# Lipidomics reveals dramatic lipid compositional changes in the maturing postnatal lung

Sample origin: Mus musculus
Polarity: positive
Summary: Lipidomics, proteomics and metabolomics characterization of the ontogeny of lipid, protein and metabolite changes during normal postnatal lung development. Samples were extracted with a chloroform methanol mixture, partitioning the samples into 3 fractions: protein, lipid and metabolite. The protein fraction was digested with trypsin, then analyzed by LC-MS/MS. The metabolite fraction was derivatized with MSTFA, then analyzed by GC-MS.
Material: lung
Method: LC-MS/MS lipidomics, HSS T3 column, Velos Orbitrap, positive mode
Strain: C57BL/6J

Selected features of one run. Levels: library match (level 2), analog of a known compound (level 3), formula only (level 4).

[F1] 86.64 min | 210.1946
strong (>30%): 138.1268 [C9H16N+ (C3H8N2 lost)] 153.1375 [C9H17N2+ (C3H7N lost)]
medium (5-30%): 96.0803 [C6H10N+ (C6H14N2 lost)] 98.0959 [C6H12N+ (C6H12N2 lost)] 113.1066 [C6H13N2+ (C6H11N lost)] 148.1109 149.1190 150.0903 153.1094 164.1065 193.1682 [C12H21N2+ (NH3 lost)] 210.1952 [C12H24N3+ precursor]
weak (<5%): 150.1267 152.1056 168.1003 192.1373
Result: Ion C12H24N3+, likely [M+H]+ of C12H23N3; structure open. Confidence 0.85.

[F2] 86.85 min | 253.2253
strong (>30%): 196.1682 [C12H22NO+ (C3H7N lost)] 253.2256 [C15H29N2O+ precursor]
medium (5-30%): 98.0959 [C6H12N+ (C9H17NO lost)] 138.1268 [C9H16N+ (C6H13NO lost)] 139.1108 [C9H15O+ (C6H14N2 lost)] 168.9829 178.1578 [C12H20N+ (C3H9NO lost)] 235.2151 [C15H27N2+ (H2O lost)] 236.1990 [C15H26NO+ (NH3 lost)]
weak (<5%): 108.9259 126.9366 132.9620 156.1370 [C9H18NO+ (C6H11N lost)] 179.1421 194.1529 195.0340 211.0295
Result: Ion formula C15H29N2O+; adduct and structure open. Confidence 0.99.

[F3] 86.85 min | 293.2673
strong (>30%): 124.1113 [C8H14N+ (C9H19N3 lost)] 138.1268 [C9H16N+ (C8H17N3 lost)] 153.1375 [C9H17N2+ (C8H16N2 lost)] 164.1422 [C11H18N+ (C6H15N3 lost)] 178.1578 [C12H20N+ (C5H13N3 lost)] 221.1996 [C14H25N2+ (C3H8N2 lost)] 236.2104 [C14H26N3+ (C3H7N lost)] 250.2261 [C15H28N3+ (C2H5N lost)] 293.2689 [C17H33N4+ precursor]
medium (5-30%): 98.0959 [C6H12N+ (C11H21N3 lost)] 139.1221 [C8H15N2+ (C9H18N2 lost)] 141.1377 [C8H17N2+ (C9H16N2 lost)] 179.1530 [C11H19N2+ (C6H14N2 lost)] 181.1686 [C11H21N2+ (C6H12N2 lost)] 193.1688 [C12H21N2+ (C5H12N2 lost)] 204.1731 [C14H22N+ (C3H11N3 lost)] 210.1949 [C12H24N3+ (C5H9N lost)] 276.2417 [C17H30N3+ (NH3 lost)]
weak (<5%): 113.1066 [C6H13N2+ (C11H20N2 lost)] 165.1375 [C10H17N2+ (C7H16N2 lost)] 176.9705 196.1797 [C11H22N3+ (C6H11N lost)]
Result: Ion C17H33N4+, likely [M+H]+ of C17H32N4; structure open. Confidence 0.95.

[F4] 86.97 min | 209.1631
strong (>30%): 152.1060 [C9H14NO+ (C3H7N lost)] 209.1634 [C12H21N2O+ precursor]
medium (5-30%): 192.1370 [C12H18NO+ (NH3 lost)]
weak (<5%): 149.1064 151.1220 [C9H15N2+ (C3H6O lost)] 191.1528 [C12H19N2+ (H2O lost)]
Result: Ion C12H21N2O+, likely [M+H]+ of C12H20N2O; structure open. Confidence 0.88.

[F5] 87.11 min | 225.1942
strong (>30%): 225.1947 [C13H25N2O+ precursor]
medium (5-30%): 124.1115 [C8H14N+ (C5H11NO lost)] 125.0955 [C8H13O+ (C5H12N2 lost)] 164.1424 [C11H18N+ (C2H7NO lost)] 168.1374 [C10H18NO+ (C3H7N lost)] 182.1528 [C11H20NO+ (C2H5N lost)] 207.1843 [C13H23N2+ (H2O lost)] 208.1684 [C13H22NO+ (NH3 lost)]
weak (<5%): 108.0803 [C7H10N+ (C6H15NO lost)] 110.0958 [C7H12N+ (C6H13NO lost)] 113.0592 122.0959 [C8H12N+ (C5H13NO lost)] 138.1271 [C9H16N+ (C4H9NO lost)] 139.1110 [C9H15O+ (C4H10N2 lost)] 142.1220 [C8H16NO+ (C5H9N lost)] 150.1269 [C10H16N+ (C3H9NO lost)] 151.1219 [C9H15N2+ (C4H10O lost)] 163.1216 [C10H15N2+ (C3H10O lost)] 165.1359 179.1530 [C11H19N2+ (C2H6O lost)] 183.1116 207.1478
Result: Ion C13H25N2O+, likely [M+H]+ of C13H24N2O; structure open. Confidence 0.79.

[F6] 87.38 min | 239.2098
strong (>30%): 182.1528 [C11H20NO+ (C3H7N lost)] 239.2103 [C14H27N2O+ precursor]
medium (5-30%): 116.9674 124.1114 [C8H14N+ (C6H13NO lost)] 138.1269 [C9H16N+ (C5H11NO lost)] 139.1110 [C9H15O+ (C5H12N2 lost)] 164.1423 [C11H18N+ (C3H9NO lost)] 196.1684 [C12H22NO+ (C2H5N lost)] 197.0396 221.1999 [C14H25N2+ (H2O lost)] 222.1838 [C14H24NO+ (NH3 lost)]
weak (<5%): 98.0960 [C6H12N+ (C8H15NO lost)] 117.9707 125.0954 [C8H13O+ (C6H14N2 lost)] 156.1374 165.1264 178.1579 [C12H20N+ (C2H7NO lost)] 179.1475 195.0350 196.0382
Result: Ion C14H27N2O+, likely [M+H]+ of C14H26N2O; structure open. Confidence 0.72.

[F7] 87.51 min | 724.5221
strong (>30%): 361.2715 [C23H37O3+] 364.2592 [C18H39NO4P+]
medium (5-30%): 95.0850 [C7H11+] 97.0646 [C6H9O+] 105.0693 [C8H9+] 107.0855 [C8H11+] 117.0698 [C9H9+] 119.0851 [C9H11+] 120.9654 121.1003 [C9H13+] 129.0538 [C6H9O3+] 131.0847 [C10H11+] 133.1007 [C10H13+] 146.9810 147.1163 [C11H15+] 157.1002 [C12H13+] 164.0075 203.1778 [C15H23+] 266.2817 [C18H36N+] 269.2234 561.5209 [C37H69O3+ (C4H6NO4P lost)] 681.4797 [C39H70O7P+ (C2H5N lost)]
Result: Ion formula C41H75NO7P+; adduct and structure open. Confidence 1.00.

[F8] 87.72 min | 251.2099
strong (>30%): 251.2104 [C15H27N2O+ precursor]
medium (5-30%): 98.0959 [C6H12N+ (C9H15NO lost)] 136.1114 [C9H14N+ (C6H13NO lost)] 138.1267 [C9H16N+ (C6H11NO lost)] 154.1216 [C9H16NO+ (C6H11N lost)] 191.1527 [C12H19N2+ (C3H8O lost)] 193.1319 [C11H17N2O+ (C4H10 lost)] 193.1687 [C12H21N2+ (C3H6O lost)] 194.1527 [C12H20NO+ (C3H7N lost)]
weak (<5%): 112.1113 [C7H14N+ (C8H13NO lost)] 122.0957 [C8H12N+ (C7H15NO lost)] 124.1112 [C8H14N+ (C7H13NO lost)] 137.0952 [C9H13O+ (C6H14N2 lost)] 139.1236 153.1376 [C9H17N2+ (C6H10O lost)] 180.1368 [C11H18NO+ (C4H9N lost)] 192.1374 [C12H18NO+ (C3H9N lost)] 192.1728 [C13H22N+ (C2H5NO lost)] 194.1728 195.1476 [C11H19N2O+ (C4H8 lost)] 233.1640 233.2002 [C15H25N2+ (H2O lost)]
Result: Ion C15H27N2O+; neutral C15H26N2O, RDBE 4; structure open.

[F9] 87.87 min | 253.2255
strong (>30%): 196.1683 [C12H22NO+ (C3H7N lost)] 253.2256 [C15H29N2O+ precursor]
medium (5-30%): 98.0959 [C6H12N+ (C9H17NO lost)] 108.9260 138.1269 [C9H16N+ (C6H13NO lost)] 139.1108 [C9H15O+ (C6H14N2 lost)] 168.9830 178.1579 [C12H20N+ (C3H9NO lost)] 235.2153 [C15H27N2+ (H2O lost)] 236.1992 [C15H26NO+ (NH3 lost)]
weak (<5%): 126.9361 132.9622 156.1372 [C9H18NO+ (C6H11N lost)] 179.1423 194.1528 211.0296
Result: Ion formula C15H29N2O+; adduct and structure open. Confidence 0.99.

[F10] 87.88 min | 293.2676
strong (>30%): 124.1114 [C8H14N+ (C9H19N3 lost)] 138.1269 [C9H16N+ (C8H17N3 lost)] 153.1376 [C9H17N2+ (C8H16N2 lost)] 164.1423 [C11H18N+ (C6H15N3 lost)] 178.1580 [C12H20N+ (C5H13N3 lost)] 221.1999 [C14H25N2+ (C3H8N2 lost)] 236.2106 [C14H26N3+ (C3H7N lost)] 250.2263 [C15H28N3+ (C2H5N lost)] 293.2690 [C17H33N4+ precursor]
medium (5-30%): 98.0960 [C6H12N+ (C11H21N3 lost)] 139.1223 [C8H15N2+ (C9H18N2 lost)] 141.1379 [C8H17N2+ (C9H16N2 lost)] 179.1531 [C11H19N2+ (C6H14N2 lost)] 181.1690 [C11H21N2+ (C6H12N2 lost)] 193.1686 [C12H21N2+ (C5H12N2 lost)] 204.1731 [C14H22N+ (C3H11N3 lost)] 276.2421 [C17H30N3+ (NH3 lost)]
weak (<5%): 113.1069 [C6H13N2+ (C11H20N2 lost)] 165.1376 176.9709 196.1796 [C11H22N3+ (C6H11N lost)] 210.1950
Result: Ion C17H33N4+, likely [M+H]+ of C17H32N4; structure open. Confidence 0.95.

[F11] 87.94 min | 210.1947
strong (>30%): 138.1268 [C9H16N+ (C3H8N2 lost)] 153.1375 [C9H17N2+ (C3H7N lost)]
medium (5-30%): 98.0959 [C6H12N+ (C6H12N2 lost)] 113.1066 [C6H13N2+ (C6H11N lost)] 148.1107 149.1190 150.0902 153.1089 164.1056 192.1364 193.1685 [C12H21N2+ (NH3 lost)] 210.1947 [C12H24N3+ precursor]
weak (<5%): 96.0802 [C6H10N+ (C6H14N2 lost)] 150.1268 152.1060 168.1002
Result: Ion C12H24N3+, likely [M+H]+ of C12H23N3; structure open. Confidence 0.85.

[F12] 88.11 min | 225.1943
strong (>30%): 168.1373 [C10H18NO+ (C3H7N lost)] 182.1528 [C11H20NO+ (C2H5N lost)] 225.1947 [C13H25N2O+ precursor]
medium (5-30%): 122.0958 [C8H12N+ (C5H13NO lost)] 124.1114 [C8H14N+ (C5H11NO lost)] 125.0954 [C8H13O+ (C5H12N2 lost)] 139.1109 [C9H15O+ (C4H10N2 lost)] 150.1269 [C10H16N+ (C3H9NO lost)] 164.1424 [C11H18N+ (C2H7NO lost)] 179.1530 [C11H19N2+ (C2H6O lost)] 207.1479 207.1842 [C13H23N2+ (H2O lost)] 208.1683 [C13H22NO+ (NH3 lost)]
weak (<5%): 98.0959 [C6H12N+ (C7H13NO lost)] 108.0804 [C7H10N+ (C6H15NO lost)] 110.0959 [C7H12N+ (C6H13NO lost)] 113.0592 138.1270 [C9H16N+ (C4H9NO lost)] 151.1218 [C9H15N2+ (C4H10O lost)] 165.1007 165.1280 183.1114
Result: Ion C13H25N2O+, likely [M+H]+ of C13H24N2O; structure open. Confidence 0.79.

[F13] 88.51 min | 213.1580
strong (>30%): 98.0960 [C6H12N+ (C5H9NO2 lost)] 153.1377 [C9H17N2+ (C2H4O2 lost)] 213.1581 [C11H21N2O2+ precursor]
medium (5-30%): 96.0804 [C6H10N+ (C5H11NO2 lost)] 99.0800 [C6H11O+ (C5H10N2O lost)] 112.1115 [C7H14N+ (C4H7NO2 lost)] 113.1068 [C6H13N2+ (C5H8O2 lost)] 138.1270 [C9H16N+ (C2H5NO2 lost)]
weak (<5%): 99.0913 101.0956 [C6H13O+ (C5H8N2O lost)] 114.0908 141.1266 [C9H17O+ (C2H4N2O lost)] 155.1532
Result: Ion formula C11H21N2O2+; adduct and structure open. Confidence 0.99.

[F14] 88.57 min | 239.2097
strong (>30%): 182.1529 [C11H20NO+ (C3H7N lost)] 239.2104 [C14H27N2O+ precursor]
medium (5-30%): 116.9675 124.1115 [C8H14N+ (C6H13NO lost)] 125.0955 [C8H13O+ (C6H14N2 lost)] 138.1270 [C9H16N+ (C5H11NO lost)] 139.1111 [C9H15O+ (C5H12N2 lost)] 164.1424 [C11H18N+ (C3H9NO lost)] 196.1685 [C12H22NO+ (C2H5N lost)] 197.0398 221.2001 [C14H25N2+ (H2O lost)] 222.1840 [C14H24NO+ (NH3 lost)]
weak (<5%): 98.0960 [C6H12N+ (C8H15NO lost)] 117.9707 156.1376 165.1266 178.1581 [C12H20N+ (C2H7NO lost)] 179.1435 195.0349 196.0383
Result: Ion C14H27N2O+, likely [M+H]+ of C14H26N2O; structure open. Confidence 0.72.

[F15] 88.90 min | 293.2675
strong (>30%): 124.1114 [C8H14N+ (C9H19N3 lost)] 138.1269 [C9H16N+ (C8H17N3 lost)] 153.1376 [C9H17N2+ (C8H16N2 lost)] 164.1423 [C11H18N+ (C6H15N3 lost)] 178.1579 [C12H20N+ (C5H13N3 lost)] 221.1998 [C14H25N2+ (C3H8N2 lost)] 236.2106 [C14H26N3+ (C3H7N lost)] 250.2263 [C15H28N3+ (C2H5N lost)] 293.2689 [C17H33N4+ precursor]
medium (5-30%): 98.0960 [C6H12N+ (C11H21N3 lost)] 139.1222 [C8H15N2+ (C9H18N2 lost)] 141.1377 [C8H17N2+ (C9H16N2 lost)] 179.1530 [C11H19N2+ (C6H14N2 lost)] 181.1689 [C11H21N2+ (C6H12N2 lost)] 193.1687 [C12H21N2+ (C5H12N2 lost)] 196.1793 [C11H22N3+ (C6H11N lost)] 204.1732 [C14H22N+ (C3H11N3 lost)] 276.2419 [C17H30N3+ (NH3 lost)]
weak (<5%): 113.1067 [C6H13N2+ (C11H20N2 lost)] 165.1377 [C10H17N2+ (C7H16N2 lost)] 176.9712 210.1949 [C12H24N3+ (C5H9N lost)]
Result: Ion C17H33N4+, likely [M+H]+ of C17H32N4; structure open. Confidence 0.95.

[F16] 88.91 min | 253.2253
strong (>30%): 196.1682 [C12H22NO+ (C3H7N lost)] 253.2255 [C15H29N2O+ precursor]
medium (5-30%): 98.0959 [C6H12N+ (C9H17NO lost)] 138.1268 [C9H16N+ (C6H13NO lost)] 139.1109 [C9H15O+ (C6H14N2 lost)] 168.9829 178.1578 [C12H20N+ (C3H9NO lost)] 235.2153 [C15H27N2+ (H2O lost)] 236.1990 [C15H26NO+ (NH3 lost)]
weak (<5%): 108.9259 126.9365 132.9621 156.1372 [C9H18NO+ (C6H11N lost)] 179.1418 194.1526 211.0298
Result: Ion formula C15H29N2O+; adduct and structure open. Confidence 0.99.

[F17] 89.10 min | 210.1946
strong (>30%): 138.1269 [C9H16N+ (C3H8N2 lost)] 153.1376 [C9H17N2+ (C3H7N lost)]
medium (5-30%): 98.0960 [C6H12N+ (C6H12N2 lost)] 113.1068 [C6H13N2+ (C6H11N lost)] 149.1190 150.0904 193.1688 [C12H21N2+ (NH3 lost)] 210.1953 [C12H24N3+ precursor]
weak (<5%): 96.0803 [C6H10N+ (C6H14N2 lost)] 136.1120 148.1110 150.1262 152.1061 153.1093 164.1056 168.1011 192.1358
Result: Ion C12H24N3+, likely [M+H]+ of C12H23N3; structure open. Confidence 0.85.

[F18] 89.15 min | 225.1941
strong (>30%): 125.0954 [C8H13O+ (C5H12N2 lost)] 168.1373 [C10H18NO+ (C3H7N lost)] 182.1528 [C11H20NO+ (C2H5N lost)] 225.1947 [C13H25N2O+ precursor]
medium (5-30%): 110.0959 [C7H12N+ (C6H13NO lost)] 122.0958 [C8H12N+ (C5H13NO lost)] 124.1115 [C8H14N+ (C5H11NO lost)] 138.1269 [C9H16N+ (C4H9NO lost)] 139.1110 [C9H15O+ (C4H10N2 lost)] 150.1269 [C10H16N+ (C3H9NO lost)] 151.1217 [C9H15N2+ (C4H10O lost)] 164.1425 [C11H18N+ (C2H7NO lost)] 165.1273 [C11H17O+ (C2H8N2 lost)] 179.1530 [C11H19N2+ (C2H6O lost)] 207.1479 207.1843 [C13H23N2+ (H2O lost)] 208.1683 [C13H22NO+ (NH3 lost)]
weak (<5%): 107.0852 [C8H11+ (C5H14N2O lost)] 108.0803 [C7H10N+ (C6H15NO lost)] 113.0591 151.1123 165.1014
Result: Ion C13H25N2O+, likely [M+H]+ of C13H24N2O; structure open. Confidence 0.79.

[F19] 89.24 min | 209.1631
strong (>30%): 152.1060 [C9H14NO+ (C3H7N lost)] 209.1635 [C12H21N2O+ precursor]
medium (5-30%): 192.1371 [C12H18NO+ (NH3 lost)]
weak (<5%): 149.1062 151.1220 [C9H15N2+ (C3H6O lost)] 167.1164 191.1528 [C12H19N2+ (H2O lost)]
Result: Ion C12H21N2O+, likely [M+H]+ of C12H20N2O; structure open. Confidence 0.88.

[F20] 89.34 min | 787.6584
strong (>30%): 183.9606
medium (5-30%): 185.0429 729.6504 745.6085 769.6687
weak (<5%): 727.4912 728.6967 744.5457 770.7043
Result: Unknown.

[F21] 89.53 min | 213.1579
strong (>30%): 98.0960 [C6H12N+ (C5H9NO2 lost)] 153.1378 [C9H17N2+ (C2H4O2 lost)] 213.1581 [C11H21N2O2+ precursor]
medium (5-30%): 96.0804 [C6H10N+ (C5H11NO2 lost)] 99.0800 [C6H11O+ (C5H10N2O lost)] 112.1116 [C7H14N+ (C4H7NO2 lost)] 113.1068 [C6H13N2+ (C5H8O2 lost)] 138.1270 [C9H16N+ (C2H5NO2 lost)]
weak (<5%): 99.0913 101.0956 114.0909 141.1266 [C9H17O+ (C2H4N2O lost)] 155.1535
Result: Ion formula C11H21N2O2+; adduct and structure open. Confidence 0.99.

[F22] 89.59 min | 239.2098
strong (>30%): 182.1529 [C11H20NO+ (C3H7N lost)] 239.2103 [C14H27N2O+ precursor]
medium (5-30%): 116.9675 124.1115 [C8H14N+ (C6H13NO lost)] 125.0954 [C8H13O+ (C6H14N2 lost)] 138.1270 [C9H16N+ (C5H11NO lost)] 139.1110 [C9H15O+ (C5H12N2 lost)] 164.1423 [C11H18N+ (C3H9NO lost)] 196.1685 [C12H22NO+ (C2H5N lost)] 197.0397 221.2001 [C14H25N2+ (H2O lost)] 222.1839 [C14H24NO+ (NH3 lost)]
weak (<5%): 98.0960 [C6H12N+ (C8H15NO lost)] 117.9707 156.1374 165.1264 [C11H17O+ (C3H10N2 lost)] 178.1582 [C12H20N+ (C2H7NO lost)] 179.1460 195.0352 196.0384
Result: Ion C14H27N2O+, likely [M+H]+ of C14H26N2O; structure open. Confidence 0.72.

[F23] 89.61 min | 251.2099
strong (>30%): 251.2106 [C15H27N2O+ precursor]
medium (5-30%): 98.0959 [C6H12N+ (C9H15NO lost)] 154.1216 [C9H16NO+ (C6H11N lost)] 191.1527 [C12H19N2+ (C3H8O lost)] 194.1529 [C12H20NO+ (C3H7N lost)]
weak (<5%): 112.1116 [C7H14N+ (C8H13NO lost)] 123.0795 [C8H11O+ (C7H16N2 lost)] 124.1112 [C8H14N+ (C7H13NO lost)] 136.1111 [C9H14N+ (C6H13NO lost)] 138.1270 [C9H16N+ (C6H11NO lost)] 139.1236 153.1377 [C9H17N2+ (C6H10O lost)] 180.1373 [C11H18NO+ (C4H9N lost)] 192.1371 [C12H18NO+ (C3H9N lost)] 192.1743 [C13H22N+ (C2H5NO lost)] 193.1320 [C11H17N2O+ (C4H10 lost)] 193.1685 [C12H21N2+ (C3H6O lost)] 194.1161 194.1731 195.1480 [C11H19N2O+ (C4H8 lost)] 233.1652 233.1996 [C15H25N2+ (H2O lost)]
Result: Formula only (level 4): C15H26N2O, [M+H]+.

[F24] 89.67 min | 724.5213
strong (>30%): 266.2823 [C18H36N+] 361.2713 [C23H37O3+] 364.2590 [C18H39NO4P+]
medium (5-30%): 91.0537 [C7H7+] 93.0695 [C7H9+] 95.0851 [C7H11+] 105.0690 [C8H9+] 107.0850 [C8H11+] 119.0848 [C9H11+] 120.9649 121.1006 [C9H13+] 129.0537 [C6H9O3+] 131.0849 [C10H11+] 133.1002 [C10H13+] 135.1161 [C10H15+] 146.9810 164.0073 171.1165 [C13H15+] 203.1784 [C15H23+] 269.2264 541.4741 [C40H61+ (CH14NO7P lost)] 681.4758
Result: Ion formula C41H75NO7P+; adduct and structure open. Confidence 1.00.

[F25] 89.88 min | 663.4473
strong (>30%): 439.2005 [C26H32O4P+] 495.2632 [C30H40O4P+ (C12H24 lost)]
medium (5-30%): 383.1386 [C22H24O4P+] 551.3248 [C34H48O4P+ (C8H16 lost)]
Result: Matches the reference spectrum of Tris(2,4-di-tert-butylphenyl)phosphate. Formula C42H63O4P, ion [M+H]+, structure CC(C)(C)c1ccc(OP(=O)(Oc2ccc(C(C)(C)C)cc2C(C)(C)C)Oc2ccc(C(C)(C)C)cc2C(C)(C)C)c(C(C)(C)C)c1.

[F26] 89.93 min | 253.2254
strong (>30%): 196.1682 [C12H22NO+ (C3H7N lost)] 253.2256 [C15H29N2O+ precursor]
medium (5-30%): 98.0959 [C6H12N+ (C9H17NO lost)] 108.9260 138.1268 [C9H16N+ (C6H13NO lost)] 139.1108 [C9H15O+ (C6H14N2 lost)] 168.9829 178.1578 [C12H20N+ (C3H9NO lost)] 235.2155 [C15H27N2+ (H2O lost)] 236.1991 [C15H26NO+ (NH3 lost)]
weak (<5%): 132.9620 156.1371 [C9H18NO+ (C6H11N lost)] 179.1415 [C12H19O+ (C3H10N2 lost)] 194.1525 211.0290
Result: Ion formula C15H29N2O+; adduct and structure open. Confidence 0.99.

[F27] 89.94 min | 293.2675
strong (>30%): 124.1115 [C8H14N+ (C9H19N3 lost)] 138.1270 [C9H16N+ (C8H17N3 lost)] 153.1377 [C9H17N2+ (C8H16N2 lost)] 164.1424 [C11H18N+ (C6H15N3 lost)] 178.1580 [C12H20N+ (C5H13N3 lost)] 221.1999 [C14H25N2+ (C3H8N2 lost)] 236.2107 [C14H26N3+ (C3H7N lost)] 250.2263 [C15H28N3+ (C2H5N lost)] 293.2691 [C17H33N4+ precursor]
medium (5-30%): 98.0960 [C6H12N+ (C11H21N3 lost)] 139.1223 [C8H15N2+ (C9H18N2 lost)] 141.1378 [C8H17N2+ (C9H16N2 lost)] 165.1378 [C10H17N2+ (C7H16N2 lost)] 179.1531 [C11H19N2+ (C6H14N2 lost)] 181.1686 [C11H21N2+ (C6H12N2 lost)] 193.1687 [C12H21N2+ (C5H12N2 lost)] 204.1736 [C14H22N+ (C3H11N3 lost)] 276.2421 [C17H30N3+ (NH3 lost)]
weak (<5%): 113.1067 [C6H13N2+ (C11H20N2 lost)] 176.9712 196.1797 [C11H22N3+ (C6H11N lost)] 210.1955 [C12H24N3+ (C5H9N lost)]
Result: Ion C17H33N4+, likely [M+H]+ of C17H32N4; structure open. Confidence 0.95.
